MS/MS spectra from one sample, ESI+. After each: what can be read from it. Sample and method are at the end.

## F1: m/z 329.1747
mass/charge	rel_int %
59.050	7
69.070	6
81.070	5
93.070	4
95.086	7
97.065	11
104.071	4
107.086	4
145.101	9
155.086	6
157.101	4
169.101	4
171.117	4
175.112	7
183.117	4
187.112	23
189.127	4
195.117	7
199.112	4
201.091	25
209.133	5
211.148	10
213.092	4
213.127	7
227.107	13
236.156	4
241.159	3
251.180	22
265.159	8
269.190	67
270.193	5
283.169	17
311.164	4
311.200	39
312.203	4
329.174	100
Composition C20H25O4+; not identified further. Confidence 1.00. Retention time: 213 s.
Fragment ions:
  329.174 precursor
  311.164 C20H23O3+ (loss of H2O)
  283.169 C19H23O2+ (loss of CH2O2)
  265.159 C19H21O+ (loss of CH2O2 + H2O)
  251.180 C19H23+ (loss of CH2O4)
  241.159 C17H21O+ (loss of C3H4O3)
  227.107 C15H15O2+ (loss of C5H10O2)
  213.127 C15H17O+ (loss of C5H8O3)
  213.092 C14H13O2+ (loss of C6H12O2)
  211.148 C16H19+ (loss of C4H6O4)
  209.133 C16H17+ (loss of C4H8O4)
  201.091 C13H13O2+ (loss of C7H12O2)
  199.112 C14H15O+ (loss of C6H10O3)
  195.117 C15H15+ (loss of C5H10O4)
  189.127 C13H17O+ (loss of C7H8O3)
  187.112 C13H15O+ (loss of C7H10O3)
  183.117 C14H15+ (loss of C6H10O4)
  175.112 C12H15O+ (loss of C8H10O3)
  171.117 C13H15+ (loss of C7H10O4)
  169.101 C13H13+ (loss of C7H12O4)
  157.101 C12H13+ (loss of C8H12O4)
  155.086 C12H11+ (loss of C8H14O4)
  107.086 C8H11+
  97.065 C6H9O+
  95.086 C7H11+
  93.070 C7H9+
  81.070 C6H9+
  69.070 C5H9+
  59.050 C3H7O+

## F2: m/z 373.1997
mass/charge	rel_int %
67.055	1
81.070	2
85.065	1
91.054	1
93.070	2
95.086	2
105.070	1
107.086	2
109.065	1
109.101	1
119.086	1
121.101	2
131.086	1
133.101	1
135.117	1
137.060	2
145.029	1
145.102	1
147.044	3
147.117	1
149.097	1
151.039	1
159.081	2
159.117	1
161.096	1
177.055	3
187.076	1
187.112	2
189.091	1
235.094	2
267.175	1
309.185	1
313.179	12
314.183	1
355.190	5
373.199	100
Best ion formula, uncertain: C22H29O5+. Confidence 0.83. Retention time: 207 s.
Fragment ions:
  373.199 precursor
  355.190 C22H27O4+ (loss of H2O)
  313.179 C20H25O3+ (loss of C2H4O2)
  309.185 C21H25O2+ (loss of CH2O2 + H2O)
  267.175 C19H23O+ (loss of C3H6O4)
  189.091 C12H13O2+ (loss of C10H16O3)
  187.112 C13H15O+ (loss of C9H14O4)
  187.076 C12H11O2+ (loss of C10H18O3)
  177.055 C10H9O3+ (loss of C12H20O2)
  161.096 C11H13O+
  159.081 C11H11O+
  151.039 C8H7O3+
  149.097 C10H13O+
  147.044 C9H7O2+
  145.029 C9H5O2+
  137.060 C8H9O2+
  119.086 C9H11+
  109.101 C8H13+
  109.065 C7H9O+
  107.086 C8H11+
  105.070 C8H9+
  95.086 C7H11+
  93.070 C7H9+
  91.054 C7H7+
  85.065 C5H9O+
  81.070 C6H9+
  67.055 C5H7+

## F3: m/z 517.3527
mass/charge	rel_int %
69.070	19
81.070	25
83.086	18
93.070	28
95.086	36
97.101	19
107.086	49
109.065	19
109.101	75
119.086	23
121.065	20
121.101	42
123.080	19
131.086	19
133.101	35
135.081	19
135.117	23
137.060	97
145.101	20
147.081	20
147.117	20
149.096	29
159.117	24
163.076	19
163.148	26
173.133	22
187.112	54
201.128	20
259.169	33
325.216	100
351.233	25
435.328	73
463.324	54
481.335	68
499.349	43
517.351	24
Composition C31H49O6+; not identified further. Confidence 0.91. Retention time: 206 s.
Fragment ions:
  517.351 precursor
  435.328 C30H43O2+ (loss of CH6O4)
  325.216 C22H29O2+ (loss of C9H20O4)
  259.169 C17H23O2+
  201.128 C14H17O+
  187.112 C13H15O+
  163.148 C12H19+
  163.076 C10H11O2+
  149.096 C10H13O+
  147.081 C10H11O+
  137.060 C8H9O2+
  135.081 C9H11O+
  123.080 C8H11O+
  121.065 C8H9O+
  119.086 C9H11+
  109.101 C8H13+
  109.065 C7H9O+
  107.086 C8H11+
  97.101 C7H13+
  95.086 C7H11+
  93.070 C7H9+
  83.086 C6H11+
  81.070 C6H9+
  69.070 C5H9+

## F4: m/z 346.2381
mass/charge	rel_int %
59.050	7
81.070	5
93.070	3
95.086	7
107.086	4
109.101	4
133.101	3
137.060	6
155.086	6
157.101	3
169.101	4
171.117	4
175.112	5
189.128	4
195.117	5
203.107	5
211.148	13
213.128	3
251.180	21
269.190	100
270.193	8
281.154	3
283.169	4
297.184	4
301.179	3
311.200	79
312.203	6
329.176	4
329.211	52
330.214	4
Composition C21H32NO3+; not identified further. Confidence 0.96. Retention time: 214 s.
Fragment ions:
  329.211 C21H29O3+ (loss of NH3)
  311.200 C21H27O2+ (loss of H2O + NH3)
  297.184 C20H25O2+ (loss of CH7NO)
  283.169 C19H23O2+ (loss of C2H9NO)
  269.190 C19H25O+ (loss of C2H7NO2)
  251.180 C19H23+ (loss of C2H9NO3)
  211.148 C16H19+ (loss of C5H13NO3)
  203.107 C13H15O2+ (loss of C8H17NO)
  175.112 C12H15O+ (loss of C9H17NO2)
  155.086 C12H11+ (loss of C9H21NO3)
  137.060 C8H9O2+
  95.086 C7H11+
  81.070 C6H9+
  59.050 C3H7O+

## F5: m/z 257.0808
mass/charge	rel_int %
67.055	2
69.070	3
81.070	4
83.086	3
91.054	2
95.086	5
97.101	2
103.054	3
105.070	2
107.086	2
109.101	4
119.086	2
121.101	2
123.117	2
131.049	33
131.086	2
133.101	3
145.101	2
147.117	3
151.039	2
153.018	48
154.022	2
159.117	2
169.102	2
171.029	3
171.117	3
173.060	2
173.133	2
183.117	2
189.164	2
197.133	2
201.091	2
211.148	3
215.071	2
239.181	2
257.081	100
Ion C15H13O4+, likely [M+H]+ of C15H12O4; structure open. Confidence 0.97. Retention time: 212 s.
Candidates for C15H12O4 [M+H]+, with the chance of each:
  0.48 Pinocembrin, O=C1CC(c2ccccc2)Oc2cc(O)cc(O)c21
  0.08 Pinocembrin chalcone, O=C(C=Cc1ccccc1)c1c(O)cc(O)cc1O
  0.44 other
Fragment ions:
  257.081 precursor
  173.060 C11H9O2+ (loss of C4H4O2)
  153.018 C7H5O4+ (loss of C8H8)
  151.039 C8H7O3+ (loss of C7H6O)
  131.049 C9H7O+ (loss of C6H6O3)
  105.070 C8H9+ (loss of C7H4O4)
  103.054 C8H7+ (loss of C7H6O4)
  91.054 C7H7+ (loss of C8H6O4)

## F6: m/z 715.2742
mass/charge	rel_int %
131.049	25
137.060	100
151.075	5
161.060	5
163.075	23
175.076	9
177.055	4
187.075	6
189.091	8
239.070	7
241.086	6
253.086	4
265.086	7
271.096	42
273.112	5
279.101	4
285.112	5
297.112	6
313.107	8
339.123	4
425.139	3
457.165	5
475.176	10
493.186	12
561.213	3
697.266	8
Ion C40H43O12+, likely [M+H]+ of C40H42O12; structure open. Likely class: Furanoid lignans. Confidence 0.93. Retention time: 207 s.
Fragment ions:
  697.266 C40H41O11+ (loss of H2O)
  493.186 C28H29O8+
  475.176 C28H27O7+
  457.165 C28H25O6+
  313.107 C18H17O5+
  297.112 C18H17O4+
  285.112 C17H17O4+
  273.112 C16H17O4+
  271.096 C16H15O4+
  265.086 C17H13O3+
  253.086 C16H13O3+
  241.086 C15H13O3+
  239.070 C15H11O3+
  189.091 C12H13O2+
  187.075 C12H11O2+
  175.076 C11H11O2+
  163.075 C10H11O2+
  161.060 C10H9O2+
  151.075 C9H11O2+
  137.060 C8H9O2+
  131.049 C9H7O+

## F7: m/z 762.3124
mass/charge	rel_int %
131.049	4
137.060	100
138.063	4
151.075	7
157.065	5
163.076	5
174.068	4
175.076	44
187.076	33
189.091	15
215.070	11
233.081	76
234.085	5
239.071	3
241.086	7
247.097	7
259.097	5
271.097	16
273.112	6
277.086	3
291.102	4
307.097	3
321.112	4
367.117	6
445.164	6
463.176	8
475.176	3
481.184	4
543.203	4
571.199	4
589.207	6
No confident match or formula. Retention time: 211 s.

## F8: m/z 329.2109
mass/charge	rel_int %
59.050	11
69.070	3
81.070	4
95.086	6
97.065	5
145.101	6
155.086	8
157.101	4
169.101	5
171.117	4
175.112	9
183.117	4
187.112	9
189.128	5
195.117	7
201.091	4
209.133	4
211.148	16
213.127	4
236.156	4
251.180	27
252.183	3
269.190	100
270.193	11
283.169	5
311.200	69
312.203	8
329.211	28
Level 3: related to the [M+H-H2O]+ ion of 9-hydroxy-7-(2-hydroxypropan-2-yl)-1,4a-dimethyl-2,3,4,9,10,10a-hexahydrophenanthrene-1-carboxylic acid, CC(C)(O)c1ccc2c(c1)C(O)CC1C(C)(C(=O)O)CCCC21C, with +CH2 (+14.0157 Da). Ion formula C21H29O3+. Probably one more CH2 (methylated form or homolog); the site is not known. The link is tentative. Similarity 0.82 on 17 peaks. Possibly an in-source product of F4. Retention time: 214 s.
Fragment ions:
  329.211 precursor
  311.200 C21H27O2+ (loss of H2O)
  269.190 C19H25O+ (loss of C2H4O2)
  251.180 C19H23+ (loss of C2H6O3)
  211.148 C16H19+ (loss of C5H10O3)
  209.133 C16H17+ (loss of C5H12O3)
  195.117 C15H15+ (loss of C6H14O3)
  189.128 C13H17O+ (loss of C8H12O2)
  183.117 C14H15+ (loss of C7H14O3)
  175.112 C12H15O+ (loss of C9H14O2)
  171.117 C13H15+ (loss of C8H14O3)
  169.101 C13H13+ (loss of C8H16O3)
  157.101 C12H13+ (loss of C9H16O3)
  155.086 C12H11+ (loss of C9H18O3)
  95.086 C7H11+
  59.050 C3H7O+

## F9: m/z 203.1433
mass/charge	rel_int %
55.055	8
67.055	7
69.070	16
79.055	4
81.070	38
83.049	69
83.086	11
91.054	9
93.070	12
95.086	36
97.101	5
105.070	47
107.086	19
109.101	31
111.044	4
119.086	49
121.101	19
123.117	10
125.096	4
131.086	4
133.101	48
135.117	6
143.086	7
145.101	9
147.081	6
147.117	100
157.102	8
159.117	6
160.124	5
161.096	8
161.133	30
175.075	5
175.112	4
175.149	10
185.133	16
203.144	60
Composition C14H19O+; not identified further. Confidence 1.00. Retention time: 209 s.
Fragment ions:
  203.144 precursor
  185.133 C14H17+ (loss of H2O)
  175.149 C13H19+ (loss of CO)
  175.112 C12H15O+ (loss of C2H4)
  161.133 C12H17+ (loss of C2H2O)
  161.096 C11H13O+ (loss of C3H6)
  157.102 C12H13+ (loss of C2H6O)
  147.081 C10H11O+ (loss of C4H8)
  143.086 C11H11+ (loss of C3H8O)
  125.096 C8H13O+ (loss of C6H6)
  119.086 C9H11+ (loss of C5H8O)
  109.101 C8H13+ (loss of C6H6O)
  107.086 C8H11+ (loss of C6H8O)
  105.070 C8H9+ (loss of C6H10O)
  97.101 C7H13+ (loss of C7H6O)
  95.086 C7H11+ (loss of C7H8O)
  93.070 C7H9+ (loss of C7H10O)
  91.054 C7H7+ (loss of C7H12O)
  83.086 C6H11+ (loss of C8H8O)
  83.049 C5H7O+ (loss of C9H12)
  81.070 C6H9+ (loss of C8H10O)
  79.055 C6H7+ (loss of C8H12O)
  69.070 C5H9+ (loss of C9H10O)
  67.055 C5H7+ (loss of C9H12O)
  55.055 C4H7+ (loss of C10H12O)

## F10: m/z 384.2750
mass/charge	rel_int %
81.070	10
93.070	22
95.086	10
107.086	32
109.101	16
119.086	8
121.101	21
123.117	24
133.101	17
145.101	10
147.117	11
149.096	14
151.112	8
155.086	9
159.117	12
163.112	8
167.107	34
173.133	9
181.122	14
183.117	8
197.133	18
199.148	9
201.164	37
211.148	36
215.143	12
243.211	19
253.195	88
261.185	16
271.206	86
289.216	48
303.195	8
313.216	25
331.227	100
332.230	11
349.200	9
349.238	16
Ion C21H38NO5+, likely [M+NH4]+ of C21H34O5; structure open. Confidence 0.99. Retention time: 212 s.
Candidates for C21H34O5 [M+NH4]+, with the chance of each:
  0.21 COC(=O)C1(C)CCCC2(C)C1CCC13OC(CC21)C(O)(C(C)C)C3O
  0.06 COC(=O)C1(C)CCCC2(C)C1CCC1(O)C2CC2OC2(C(C)C)C1O
  0.04 COC(=O)C1(C)CCCC2(C)C1CCC1(O)C2CC(O)C2(C(C)C)OC12
  0.03 COC(=O)C1(C)CCCC2(C)C1CC(O)C13OC1C(O)(C(C)C)CCC23
  0.66 other
Fragment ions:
  349.238 C21H33O4+ (loss of H2O + NH3)
  331.227 C21H31O3+ (loss of 2 H2O + NH3)
  313.216 C21H29O2+ (loss of H9NO3)
  303.195 C19H27O3+ (loss of C2H11NO2)
  289.216 C19H29O2+ (loss of C2H9NO3)
  271.206 C19H27O+ (loss of C2H11NO4)
  253.195 C19H25+ (loss of C2H13NO5)
  243.211 C18H27+ (loss of C3H11NO5)
  211.148 C16H19+ (loss of C5H19NO5)
  201.164 C15H21+ (loss of C6H17NO5)
  199.148 C15H19+ (loss of C6H19NO5)
  197.133 C15H17+ (loss of C6H21NO5)
  183.117 C14H15+
  181.122 C11H17O2+
  167.107 C10H15O2+
  163.112 C11H15O+
  155.086 C12H11+
  151.112 C10H15O+
  149.096 C10H13O+
  119.086 C9H11+
  109.101 C8H13+
  107.086 C8H11+
  95.086 C7H11+
  93.070 C7H9+
  81.070 C6H9+

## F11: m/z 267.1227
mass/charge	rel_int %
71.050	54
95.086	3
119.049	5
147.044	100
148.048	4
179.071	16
Ion C14H19O5+, likely [M+H]+ of C14H18O5; structure open. Confidence 0.93. Retention time: 210 s.
Fragment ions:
  179.071 C10H11O3+ (loss of C4H8O2)
  147.044 C9H7O2+ (loss of C5H12O3)
  119.049 C8H7O+ (loss of C6H12O4)
  71.050 C4H7O+ (loss of C10H12O4)

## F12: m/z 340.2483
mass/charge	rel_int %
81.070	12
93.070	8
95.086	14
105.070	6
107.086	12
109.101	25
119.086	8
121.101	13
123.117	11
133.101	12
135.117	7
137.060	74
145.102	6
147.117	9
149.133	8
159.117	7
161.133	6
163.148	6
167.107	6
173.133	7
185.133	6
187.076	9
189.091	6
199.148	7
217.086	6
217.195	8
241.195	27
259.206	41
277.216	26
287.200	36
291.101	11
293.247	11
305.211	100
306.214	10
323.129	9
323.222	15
Ion C19H34NO4+, likely [M+NH4]+ of C19H30O4; structure open. Confidence 0.97. Retention time: 211 s.
Fragment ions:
  323.222 C19H31O4+ (loss of NH3)
  305.211 C19H29O3+ (loss of H2O + NH3)
  287.200 C19H27O2+ (loss of 2 H2O + NH3)
  277.216 C18H29O2+ (loss of CH5NO2)
  259.206 C18H27O+ (loss of CH7NO3)
  241.195 C18H25+ (loss of CH9NO4)
  217.195 C16H25+ (loss of C3H9NO4)
  187.076 C12H11O2+ (loss of C7H23NO2)
  185.133 C14H17+ (loss of C5H17NO4)
  167.107 C10H15O2+ (loss of C9H19NO2)
  163.148 C12H19+ (loss of C7H15NO4)
  161.133 C12H17+ (loss of C7H17NO4)
  149.133 C11H17+ (loss of C8H17NO4)
  137.060 C8H9O2+
  119.086 C9H11+
  109.101 C8H13+
  107.086 C8H11+
  105.070 C8H9+
  95.086 C7H11+
  93.070 C7H9+
  81.070 C6H9+

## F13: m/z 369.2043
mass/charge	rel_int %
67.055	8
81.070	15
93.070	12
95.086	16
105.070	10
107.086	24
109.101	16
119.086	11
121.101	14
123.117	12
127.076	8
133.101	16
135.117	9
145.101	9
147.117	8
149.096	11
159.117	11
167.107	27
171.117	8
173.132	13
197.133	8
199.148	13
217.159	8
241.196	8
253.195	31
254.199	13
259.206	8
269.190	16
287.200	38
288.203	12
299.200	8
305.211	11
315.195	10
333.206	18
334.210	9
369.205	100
Ion C21H30NaO4+, likely [M+Na]+ of C21H30O4; structure open. Confidence 0.94. Retention time: 215 s.
Candidates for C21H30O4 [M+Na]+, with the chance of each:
  0.13 Corticosterone, CC12CCC(=O)C=C1CCC1C2C(O)CC2(C)C(C(=O)CO)CCC12
  0.87 other
Fragment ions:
  369.205 precursor
  333.206 C20H29O4+ (loss of CHNa)
  315.195 C20H27O3+ (loss of CH3NaO)
  305.211 C19H29O3+ (loss of C2HNaO)
  287.200 C19H27O2+ (loss of C2H3NaO2)
  269.190 C19H25O+ (loss of C2H5NaO3)
  259.206 C18H27O+ (loss of C3H3NaO3)
  253.195 C19H25+ (loss of C2H5NaO4)
  241.196 C18H25+ (loss of C3H5NaO4)
  217.159 C15H21O+ (loss of C6H9NaO3)
  199.148 C15H19+ (loss of C6H11NaO4)
  197.133 C15H17+ (loss of C6H13NaO4)
  171.117 C13H15+ (loss of C8H15NaO4)
  167.107 C10H15O2+
  149.096 C10H13O+
  127.076 C7H11O2+
  119.086 C9H11+
  109.101 C8H13+
  107.086 C8H11+
  105.070 C8H9+
  95.086 C7H11+
  93.070 C7H9+
  81.070 C6H9+
  67.055 C5H7+

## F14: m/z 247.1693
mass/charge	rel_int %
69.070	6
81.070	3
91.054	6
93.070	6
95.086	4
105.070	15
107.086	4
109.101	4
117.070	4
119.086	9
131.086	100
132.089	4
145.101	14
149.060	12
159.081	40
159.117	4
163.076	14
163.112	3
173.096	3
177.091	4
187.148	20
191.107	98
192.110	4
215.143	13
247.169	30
Composition C16H23O2+; not identified further. Confidence 1.00. Retention time: 210 s.
Fragment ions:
  247.169 precursor
  215.143 C15H19O+ (loss of CH4O)
  191.107 C12H15O2+ (loss of C4H8)
  187.148 C14H19+ (loss of C2H4O2)
  163.076 C10H11O2+ (loss of C6H12)
  159.081 C11H11O+ (loss of C5H12O)
  149.060 C9H9O2+ (loss of C7H14)
  119.086 C9H11+ (loss of C7H12O2)
  117.070 C9H9+ (loss of C7H14O2)
  105.070 C8H9+ (loss of C8H14O2)
  95.086 C7H11+ (loss of C9H12O2)
  93.070 C7H9+ (loss of C9H14O2)
  91.054 C7H7+ (loss of C9H16O2)
  69.070 C5H9+ (loss of C11H14O2)

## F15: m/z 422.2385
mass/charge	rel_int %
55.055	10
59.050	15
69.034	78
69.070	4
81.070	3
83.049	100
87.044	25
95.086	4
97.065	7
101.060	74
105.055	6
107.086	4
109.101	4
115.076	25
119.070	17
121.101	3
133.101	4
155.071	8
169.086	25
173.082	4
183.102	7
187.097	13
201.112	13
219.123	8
Ion C19H36NO9+, likely [M+NH4]+ of C19H32O9; structure open. Likely class: Carboxylic acids and derivatives. Confidence 0.97. Retention time: 214 s.
Fragment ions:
  219.123 C10H19O5+
  201.112 C10H17O4+
  187.097 C9H15O4+
  183.102 C10H15O3+
  173.082 C8H13O4+
  169.086 C9H13O3+
  155.071 C8H11O3+
  119.070 C5H11O3+
  115.076 C6H11O2+
  109.101 C8H13+
  105.055 C4H9O3+
  101.060 C5H9O2+
  97.065 C6H9O+
  95.086 C7H11+
  87.044 C4H7O2+
  83.049 C5H7O+
  69.070 C5H9+
  69.034 C4H5O+
  59.050 C3H7O+
  55.055 C4H7+

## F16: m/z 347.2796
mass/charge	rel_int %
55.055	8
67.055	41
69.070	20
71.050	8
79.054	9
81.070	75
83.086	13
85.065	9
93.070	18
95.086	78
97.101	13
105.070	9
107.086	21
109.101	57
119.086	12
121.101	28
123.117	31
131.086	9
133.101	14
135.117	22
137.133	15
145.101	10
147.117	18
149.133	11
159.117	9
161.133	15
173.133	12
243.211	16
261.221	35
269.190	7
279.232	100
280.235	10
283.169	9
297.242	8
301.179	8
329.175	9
Ion C19H39O5+, likely [M+H]+ of C19H38O5; structure open. Likely class: Fatty Acyls. Confidence 0.98. Retention time: 211 s.
Candidates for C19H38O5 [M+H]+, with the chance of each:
  0.04 methyl 9,10,18-trihydroxyoctadecanoate, COC(=O)CCCCCCCC(O)C(O)CCCCCCCCO
  0.04 9,18-dihydroxy-10-methoxyoctadecanoic acid, COC(CCCCCCCCO)C(O)CCCCCCCC(=O)O
  0.04 10,18-dihydroxy-9-methoxyoctadecanoic acid, COC(CCCCCCCC(=O)O)C(O)CCCCCCCCO
  0.88 other
Fragment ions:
  297.242 C18H33O3+ (loss of CH6O2)
  279.232 C18H31O2+ (loss of CH8O3)
  261.221 C18H29O+ (loss of CH10O4)
  243.211 C18H27+ (loss of CH12O5)
  161.133 C12H17+ (loss of C7H22O5)
  149.133 C11H17+ (loss of C8H22O5)
  137.133 C10H17+
  119.086 C9H11+
  109.101 C8H13+
  107.086 C8H11+
  105.070 C8H9+
  97.101 C7H13+
  95.086 C7H11+
  93.070 C7H9+
  85.065 C5H9O+
  83.086 C6H11+
  81.070 C6H9+
  79.054 C6H7+
  71.050 C4H7O+
  69.070 C5H9+
  67.055 C5H7+
  55.055 C4H7+

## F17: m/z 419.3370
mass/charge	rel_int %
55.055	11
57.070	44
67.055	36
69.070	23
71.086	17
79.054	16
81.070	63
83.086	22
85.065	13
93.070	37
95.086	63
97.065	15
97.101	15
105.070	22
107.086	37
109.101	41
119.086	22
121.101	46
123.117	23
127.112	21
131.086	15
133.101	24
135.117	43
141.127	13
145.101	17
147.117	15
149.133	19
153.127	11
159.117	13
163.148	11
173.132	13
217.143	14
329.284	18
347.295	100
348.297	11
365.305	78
Ion C23H47O6+, likely [M+H]+ of C23H46O6; structure open. Likely class: Fatty Acyls. Confidence 0.95. Retention time: 216 s.
Candidates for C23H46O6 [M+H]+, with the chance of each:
  0.11 9,10,12,13-tetrahydroxytricosanoic acid, CCCCCCCCCCC(O)C(O)CC(O)C(O)CCCCCCCC(=O)O
  0.07 CCCCCCCC(O)C(O)CCC(O)C(O)CCCCCCCCCC(=O)O (in silico)
  0.82 other
Fragment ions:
  365.305 C23H41O3+ (loss of 3 H2O)
  347.295 C23H39O2+ (loss of H8O4)
  329.284 C23H37O+ (loss of H10O5)
  217.143 C11H21O4+
  163.148 C12H19+
  153.127 C10H17O+
  149.133 C11H17+
  141.127 C9H17O+
  127.112 C8H15O+
  119.086 C9H11+
  109.101 C8H13+
  107.086 C8H11+
  105.070 C8H9+
  97.101 C7H13+
  97.065 C6H9O+
  95.086 C7H11+
  93.070 C7H9+
  85.065 C5H9O+
  83.086 C6H11+
  81.070 C6H9+
  79.054 C6H7+
  71.086 C5H11+
  69.070 C5H9+
  67.055 C5H7+
  57.070 C4H9+
  55.055 C4H7+

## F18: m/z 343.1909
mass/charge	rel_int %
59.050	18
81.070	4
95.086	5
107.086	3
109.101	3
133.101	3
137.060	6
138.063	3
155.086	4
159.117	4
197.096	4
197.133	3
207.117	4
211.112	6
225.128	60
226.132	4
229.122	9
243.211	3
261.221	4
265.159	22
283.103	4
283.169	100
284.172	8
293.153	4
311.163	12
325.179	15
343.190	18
Composition C21H27O4+; not identified further. Likely class: Prenol lipids. Confidence 1.00. Retention time: 212 s.
Fragment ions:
  343.190 precursor
  325.179 C21H25O3+ (loss of H2O)
  311.163 C20H23O3+ (loss of CH4O)
  283.169 C19H23O2+ (loss of C2H4O2)
  265.159 C19H21O+ (loss of C2H6O3)
  229.122 C15H17O2+ (loss of C6H10O2)
  225.128 C16H17O+ (loss of C5H10O3)
  211.112 C15H15O+ (loss of C6H12O3)
  197.096 C14H13O+ (loss of C7H14O3)
  137.060 C8H9O2+
  95.086 C7H11+
  59.050 C3H7O+

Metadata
Source given for the study: environmental samples
Mass spectrometer: Q Exactive
Preparation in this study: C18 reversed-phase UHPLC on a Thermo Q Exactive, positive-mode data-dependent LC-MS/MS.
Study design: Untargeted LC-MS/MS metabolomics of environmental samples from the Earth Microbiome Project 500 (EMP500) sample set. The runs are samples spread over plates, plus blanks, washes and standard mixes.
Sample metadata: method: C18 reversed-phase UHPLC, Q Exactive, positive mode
Study: EMP 500 Metabolomics
Tags: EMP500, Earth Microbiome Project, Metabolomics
